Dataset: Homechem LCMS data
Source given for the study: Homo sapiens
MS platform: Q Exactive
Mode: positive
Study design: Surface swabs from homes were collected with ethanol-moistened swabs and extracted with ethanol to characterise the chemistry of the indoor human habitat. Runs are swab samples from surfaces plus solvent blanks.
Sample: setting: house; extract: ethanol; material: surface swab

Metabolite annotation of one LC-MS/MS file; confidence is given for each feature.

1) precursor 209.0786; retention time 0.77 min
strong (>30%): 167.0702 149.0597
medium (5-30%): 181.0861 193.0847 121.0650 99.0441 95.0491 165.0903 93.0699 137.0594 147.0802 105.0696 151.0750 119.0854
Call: Composition C9H14NaO4+; not identified further. Another ion of the same compound would help confirm this. (p = 0.97).
Annotated peaks: 167.0702 C9H11O3+ (H3NaO lost); 151.0750 C9H11O2+ (H3NaO2 lost); 149.0597 C9H9O2+ (H5NaO2 lost); 137.0594 C8H9O2+ (CH5NaO2 lost); 121.0650 C8H9O+ (CH5NaO3 lost); 105.0696 C8H9+ (CH5NaO4 lost); 99.0441 C5H7O2+ (C4H7NaO2 lost); 95.0491 C6H7O+ (C3H7NaO3 lost); 93.0699 C7H9+ (C2H5NaO4 lost)

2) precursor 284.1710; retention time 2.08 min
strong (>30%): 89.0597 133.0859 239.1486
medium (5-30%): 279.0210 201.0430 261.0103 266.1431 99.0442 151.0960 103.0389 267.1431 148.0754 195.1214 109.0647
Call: C11H26NO7+; most likely C11H22O7 as [M+NH4]+. No structure assigned. (p = 0.95).
Annotated peaks: 267.1431 C11H23O7+ (NH3 lost); 239.1486 C10H23O6+ (CH3NO lost); 151.0960 C6H15O4+ (C5H11NO3 lost); 133.0859 C6H13O3+ (C5H13NO4 lost); 109.0647 C7H9O+ (C4H17NO6 lost); 103.0389 C4H7O3+ (C7H19NO4 lost); 99.0442 C5H7O2+ (C6H19NO5 lost); 89.0597 C4H9O2+ (C7H17NO5 lost)
Structure candidates for C11H22O7 [M+NH4]+, most likely first: O=COCCOCCOCCOCCOCCO (in silico) (21%); other (79%)

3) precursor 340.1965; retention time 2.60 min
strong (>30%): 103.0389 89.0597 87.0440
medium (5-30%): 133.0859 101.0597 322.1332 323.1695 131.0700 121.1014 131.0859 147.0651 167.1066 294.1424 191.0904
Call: Composition C14H30NO8+; not identified further. (p = 0.99).
Annotated peaks: 323.1695 C14H27O8+ (NH3 lost); 191.0904 C8H15O5+ (C6H15NO3 lost); 167.1066 C10H15O2+ (C4H15NO6 lost); 147.0651 C6H11O4+ (C8H19NO4 lost); 133.0859 C6H13O3+; 131.0859 C10H11+; 131.0700 C6H11O3+; 121.1014 C9H13+; 103.0389 C4H7O3+; 101.0597 C5H9O2+; 89.0597 C4H9O2+; 87.0440 C4H7O2+
Structure candidates for C14H26O8 [M+NH4]+, most likely first: 1,4,7,10,13,16,19-heptaoxacyclohenicosan-2-one, O=C1COCCOCCOCCOCCOCCOCCO1 (13%); C=COCCOCCOCCOCCOCCOCC(=O)O (5%); CC(C)(C)OC(=O)COCCOCCOCCOCC(=O)O (3%); other (79%)

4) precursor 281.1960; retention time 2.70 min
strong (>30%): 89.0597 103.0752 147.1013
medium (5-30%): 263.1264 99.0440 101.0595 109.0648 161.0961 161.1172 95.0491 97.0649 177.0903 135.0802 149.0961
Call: C13H29O6+; most likely C13H28O6 as [M+H]+. No structure assigned. (p = 0.94).
Annotated peaks: 161.1172 C8H17O3+ (C5H12O3 lost); 149.0961 C10H13O+ (C3H16O5 lost); 147.1013 C7H15O3+ (C6H14O3 lost); 109.0648 C7H9O+ (C6H20O5 lost); 103.0752 C5H11O2+ (C8H18O4 lost); 101.0595 C5H9O2+ (C8H20O4 lost); 99.0440 C5H7O2+ (C8H22O4 lost); 97.0649 C6H9O+ (C7H20O5 lost); 95.0491 C6H7O+ (C7H22O5 lost); 89.0597 C4H9O2+ (C9H20O4 lost)

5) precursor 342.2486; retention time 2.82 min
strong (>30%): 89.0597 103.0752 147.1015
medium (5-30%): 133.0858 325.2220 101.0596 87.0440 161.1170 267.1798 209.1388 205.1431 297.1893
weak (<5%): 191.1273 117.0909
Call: C15H36NO7+; most likely C15H32O7 as [M+NH4]+. No structure assigned. Class: Organooxygen compounds. (p = 0.91).
Annotated peaks: 325.2220 C15H33O7+ (NH3 lost); 297.1893 C13H29O7+ (C2H7N lost); 267.1798 C12H27O6+ (C3H9NO lost); 209.1388 C9H21O5+ (C6H15NO2 lost); 161.1170 C8H17O3+ (C7H19NO4 lost); 147.1015 C7H15O3+ (C8H21NO4 lost); 133.0858 C6H13O3+; 117.0909 C6H13O2+; 103.0752 C5H11O2+; 101.0596 C5H9O2+; 89.0597 C4H9O2+; 87.0440 C4H7O2+

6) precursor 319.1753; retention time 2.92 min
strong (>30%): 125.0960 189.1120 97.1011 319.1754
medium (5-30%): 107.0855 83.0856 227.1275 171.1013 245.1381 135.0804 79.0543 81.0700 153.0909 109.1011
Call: C15H27O7+; most likely C15H26O7 as [M+H]+. No structure assigned. (p = 0.95).
Annotated peaks: 319.1754 C15H27O7+ (precursor); 245.1381 C12H21O5+ (C3H6O2 lost); 227.1275 C12H19O4+ (C3H8O3 lost); 189.1120 C9H17O4+ (C6H10O3 lost); 171.1013 C9H15O3+ (C6H12O4 lost); 153.0909 C9H13O2+ (C6H14O5 lost); 109.1011 C8H13+; 107.0855 C8H11+; 97.1011 C7H13+; 83.0856 C6H11+; 81.0700 C6H9+; 79.0543 C6H7+

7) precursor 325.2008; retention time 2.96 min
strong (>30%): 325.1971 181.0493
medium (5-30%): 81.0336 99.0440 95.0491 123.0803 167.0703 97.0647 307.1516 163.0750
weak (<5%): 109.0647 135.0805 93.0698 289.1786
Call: Unknown.

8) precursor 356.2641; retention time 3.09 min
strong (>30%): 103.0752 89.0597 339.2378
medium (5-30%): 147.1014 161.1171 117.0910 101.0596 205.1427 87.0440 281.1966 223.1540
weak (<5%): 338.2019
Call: C16H38NO7+; most likely C16H34O7 as [M+NH4]+. No structure assigned. Class: Organooxygen compounds. (p = 0.98).
Annotated peaks: 339.2378 C16H35O7+ (NH3 lost); 281.1966 C13H29O6+ (C3H9NO lost); 223.1540 C10H23O5+ (C6H15NO2 lost); 161.1171 C8H17O3+ (C8H21NO4 lost); 147.1014 C7H15O3+; 117.0910 C6H13O2+; 103.0752 C5H11O2+; 101.0596 C5H9O2+; 89.0597 C4H9O2+; 87.0440 C4H7O2+
Structure candidates for C16H34O7 [M+NH4]+, most likely first: OCCCOCCCOCCCOCCCOCCOCCO (in silico) (7%); CC(O)COC(C)COC(C)COC(C)COCCOCCO (4%); other (89%)

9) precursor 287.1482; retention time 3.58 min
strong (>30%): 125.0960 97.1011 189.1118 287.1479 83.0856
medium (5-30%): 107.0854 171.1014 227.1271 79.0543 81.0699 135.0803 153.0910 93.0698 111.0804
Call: Composition C14H23O6+; not identified further. (p = 0.99).
Annotated peaks: 287.1479 C14H23O6+ (precursor); 227.1271 C12H19O4+ (C2H4O2 lost); 189.1118 C9H17O4+ (C5H6O2 lost); 171.1014 C9H15O3+ (C5H8O3 lost); 153.0910 C9H13O2+ (C5H10O4 lost); 111.0804 C7H11O+ (C7H12O5 lost); 107.0854 C8H11+ (C6H12O6 lost); 97.1011 C7H13+ (C7H10O6 lost); 93.0698 C7H9+ (C7H14O6 lost); 83.0856 C6H11+; 81.0699 C6H9+; 79.0543 C6H7+

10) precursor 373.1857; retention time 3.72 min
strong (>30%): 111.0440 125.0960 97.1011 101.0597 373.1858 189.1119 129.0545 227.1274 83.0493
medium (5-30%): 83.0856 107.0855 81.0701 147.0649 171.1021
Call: Ion formula probably C18H29O8+. Another ion of the same compound would help confirm this. (p = 0.82).
Annotated peaks: 373.1858 C18H29O8+ (precursor); 227.1274 C12H19O4+ (C6H10O4 lost); 189.1119 C9H17O4+ (C9H12O4 lost); 171.1021 C9H15O3+; 147.0649 C6H11O4+; 129.0545 C6H9O3+; 111.0440 C6H7O2+; 107.0855 C8H11+; 101.0597 C5H9O2+; 97.1011 C7H13+; 83.0856 C6H11+; 83.0493 C5H7O+; 81.0701 C6H9+

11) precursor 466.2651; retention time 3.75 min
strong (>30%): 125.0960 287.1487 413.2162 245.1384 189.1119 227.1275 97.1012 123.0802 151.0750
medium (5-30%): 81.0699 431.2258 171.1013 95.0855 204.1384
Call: Composition C21H40NO10+; not identified further. (p = 1.00).
Annotated peaks: 431.2258 C21H35O9+ (H2O + NH3 lost); 413.2162 C21H33O8+ (2 H2O + NH3 lost); 287.1487 C14H23O6+ (C7H17NO4 lost); 245.1384 C12H21O5+; 227.1275 C12H19O4+; 204.1384 C13H18NO+; 189.1119 C9H17O4+; 171.1013 C9H15O3+; 151.0750 C9H11O2+; 123.0802 C8H11O+; 97.1012 C7H13+; 95.0855 C7H11+; 81.0699 C6H9+

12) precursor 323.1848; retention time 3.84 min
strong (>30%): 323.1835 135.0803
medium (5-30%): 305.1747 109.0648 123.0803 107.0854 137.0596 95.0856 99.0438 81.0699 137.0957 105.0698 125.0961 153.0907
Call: Ion formula probably C18H27O5+. (p = 0.82).
Annotated peaks: 323.1835 C18H27O5+ (precursor); 305.1747 C18H25O4+ (H2O lost); 153.0907 C9H13O2+ (C9H14O3 lost); 137.0957 C9H13O+ (C9H14O4 lost); 137.0596 C8H9O2+ (C10H18O3 lost); 123.0803 C8H11O+; 109.0648 C7H9O+; 107.0854 C8H11+; 105.0698 C8H9+; 99.0438 C5H7O2+; 95.0856 C7H11+; 81.0699 C6H9+

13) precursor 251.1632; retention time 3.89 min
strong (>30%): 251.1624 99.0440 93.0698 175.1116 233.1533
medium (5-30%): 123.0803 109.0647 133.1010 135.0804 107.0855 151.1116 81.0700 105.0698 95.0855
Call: Not annotated.

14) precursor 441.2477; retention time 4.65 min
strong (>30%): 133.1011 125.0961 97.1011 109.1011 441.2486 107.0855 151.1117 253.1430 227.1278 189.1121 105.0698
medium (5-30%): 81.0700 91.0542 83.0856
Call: Ion formula probably C23H37O8+. Another ion of the same compound would help confirm this. (p = 0.85).
Annotated peaks: 441.2486 C23H37O8+ (precursor); 253.1430 C14H21O4+ (C9H16O4 lost); 227.1278 C12H19O4+; 189.1121 C9H17O4+; 151.1117 C10H15O+; 133.1011 C10H13+; 109.1011 C8H13+; 107.0855 C8H11+; 105.0698 C8H9+; 97.1011 C7H13+; 91.0542 C7H7+; 83.0856 C6H11+; 81.0700 C6H9+

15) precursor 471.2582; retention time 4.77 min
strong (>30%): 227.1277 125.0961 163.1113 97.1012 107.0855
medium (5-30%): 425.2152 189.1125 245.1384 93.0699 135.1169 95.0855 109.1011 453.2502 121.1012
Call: Ion formula probably C24H39O9+. (p = 0.89).
Annotated peaks: 453.2502 C24H37O8+ (H2O lost); 425.2152 C22H33O8+ (C2H6O lost); 245.1384 C12H21O5+; 227.1277 C12H19O4+; 189.1125 C9H17O4+; 163.1113 C11H15O+; 135.1169 C10H15+; 121.1012 C9H13+; 109.1011 C8H13+; 107.0855 C8H11+; 97.1012 C7H13+; 95.0855 C7H11+; 93.0699 C7H9+

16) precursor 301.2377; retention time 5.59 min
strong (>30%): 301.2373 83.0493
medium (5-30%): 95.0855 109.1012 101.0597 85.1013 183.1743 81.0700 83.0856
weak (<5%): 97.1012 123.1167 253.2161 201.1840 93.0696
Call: C17H33O4+; most likely C17H32O4 as [M+H]+. No structure assigned. (p = 0.82).
Annotated peaks: 301.2373 C17H33O4+ (precursor); 253.2161 C16H29O2+ (CH4O2 lost); 201.1840 C12H25O2+ (C5H8O2 lost); 183.1743 C12H23O+ (C5H10O3 lost); 123.1167 C9H15+ (C8H18O4 lost); 109.1012 C8H13+ (C9H20O4 lost); 101.0597 C5H9O2+; 97.1012 C7H13+; 95.0855 C7H11+; 93.0696 C7H9+; 85.1013 C6H13+; 83.0856 C6H11+; 83.0493 C5H7O+; 81.0700 C6H9+

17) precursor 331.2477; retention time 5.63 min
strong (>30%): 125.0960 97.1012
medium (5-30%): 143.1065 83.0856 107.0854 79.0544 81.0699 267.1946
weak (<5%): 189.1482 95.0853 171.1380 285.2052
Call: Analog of Dibutyl nonanedioate (CCCCOC(=O)CCCCCCCC(=O)OCCCC); mass difference +30.0106, +CH2O. That gives C18H34O5 ([M+H]+). The link is tentative.
Annotated peaks: 143.1065 C8H15O2+ (C10H20O3 lost); 107.0854 C8H11+; 97.1012 C7H13+; 83.0856 C6H11+; 81.0699 C6H9+; 79.0544 C6H7+

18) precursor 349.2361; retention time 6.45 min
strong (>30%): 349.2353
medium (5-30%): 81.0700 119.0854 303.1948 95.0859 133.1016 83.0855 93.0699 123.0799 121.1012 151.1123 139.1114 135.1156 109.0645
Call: Composition C21H33O4+; not identified further. (p = 0.95).
Annotated peaks: 349.2353 C21H33O4+ (precursor); 303.1948 C19H27O3+ (C2H6O lost); 151.1123 C10H15O+ (C11H18O3 lost); 139.1114 C9H15O+; 133.1016 C10H13+; 123.0799 C8H11O+; 121.1012 C9H13+; 119.0854 C9H11+; 109.0645 C7H9O+; 95.0859 C7H11+; 93.0699 C7H9+; 83.0855 C6H11+; 81.0700 C6H9+
